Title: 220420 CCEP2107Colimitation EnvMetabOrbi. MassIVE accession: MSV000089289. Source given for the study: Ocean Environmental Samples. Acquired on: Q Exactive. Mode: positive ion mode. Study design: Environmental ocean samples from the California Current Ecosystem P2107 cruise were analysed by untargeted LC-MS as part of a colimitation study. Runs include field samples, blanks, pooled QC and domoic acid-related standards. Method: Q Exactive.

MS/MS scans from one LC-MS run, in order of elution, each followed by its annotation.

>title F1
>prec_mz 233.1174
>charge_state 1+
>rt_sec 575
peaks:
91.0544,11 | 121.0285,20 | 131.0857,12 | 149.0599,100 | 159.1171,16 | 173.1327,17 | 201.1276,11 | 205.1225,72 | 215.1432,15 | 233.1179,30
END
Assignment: Ion formula C14H17O3+; adduct and structure open.
Annotated peaks: 91.0544 C7H7+; 121.0285 C7H5O2+; 131.0857 C10H11+; 149.0599 C9H9O2+; 159.1171 C12H15+; 205.1225 C13H17O2+; 233.1179 C14H17O3+ precursor

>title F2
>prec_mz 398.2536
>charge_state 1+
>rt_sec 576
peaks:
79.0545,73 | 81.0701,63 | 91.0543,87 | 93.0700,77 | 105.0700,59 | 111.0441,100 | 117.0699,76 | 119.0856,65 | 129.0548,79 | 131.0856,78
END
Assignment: Ion C21H36NO6+, likely [M+NH4]+ of C21H32O6; structure open.
Annotated peaks: 79.0545 C6H7+; 81.0701 C6H9+; 91.0543 C7H7+; 93.0700 C7H9+; 105.0700 C8H9+; 111.0441 C6H7O2+; 117.0699 C9H9+; 119.0856 C9H11+; 129.0548 C6H9O3+; 131.0856 C10H11+

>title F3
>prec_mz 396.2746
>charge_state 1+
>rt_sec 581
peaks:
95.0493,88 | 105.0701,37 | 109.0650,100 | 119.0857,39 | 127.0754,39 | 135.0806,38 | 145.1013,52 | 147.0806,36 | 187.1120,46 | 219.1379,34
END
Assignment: Ion formula C22H38NO5+; adduct and structure open.
Annotated peaks: 95.0493 C6H7O+; 105.0701 C8H9+; 109.0650 C7H9O+; 119.0857 C9H11+; 127.0754 C7H11O2+; 135.0806 C9H11O+; 145.1013 C11H13+; 147.0806 C10H11O+; 187.1120 C13H15O+; 219.1379 C14H19O2+

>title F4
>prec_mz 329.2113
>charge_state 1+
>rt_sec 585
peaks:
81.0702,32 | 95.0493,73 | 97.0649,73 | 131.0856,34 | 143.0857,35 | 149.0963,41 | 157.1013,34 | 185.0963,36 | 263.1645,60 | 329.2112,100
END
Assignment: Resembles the [M+H]+ spectrum of 4-Androsten-11beta-ol-3,17-dione (CC12CC(O)C3C(CC=C4CC(=O)CCC43C)C1CCC2=O, m/z 303.1955); the precursor differs by +C2H2. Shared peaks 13, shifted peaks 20. Formula C21H28O3, [M+H]+. The scaffold is a hypothesis.
Annotated peaks: 81.0702 C6H9+; 95.0493 C6H7O+; 97.0649 C6H9O+; 131.0856 C10H11+; 143.0857 C11H11+; 149.0963 C10H13O+; 157.1013 C12H13+; 185.0963 C13H13O+; 329.2112 C21H29O3+ precursor

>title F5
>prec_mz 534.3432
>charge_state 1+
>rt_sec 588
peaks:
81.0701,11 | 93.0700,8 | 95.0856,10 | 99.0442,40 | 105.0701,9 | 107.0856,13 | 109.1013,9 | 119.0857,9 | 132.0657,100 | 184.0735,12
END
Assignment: Ion formula C30H48NO7+; adduct and structure open.
Annotated peaks: 81.0701 C6H9+; 93.0700 C7H9+; 95.0856 C7H11+; 99.0442 C5H7O2+; 105.0701 C8H9+; 107.0856 C8H11+; 109.1013 C8H13+; 119.0857 C9H11+; 132.0657 C5H10NO3+; 184.0735 C9H12O4+•
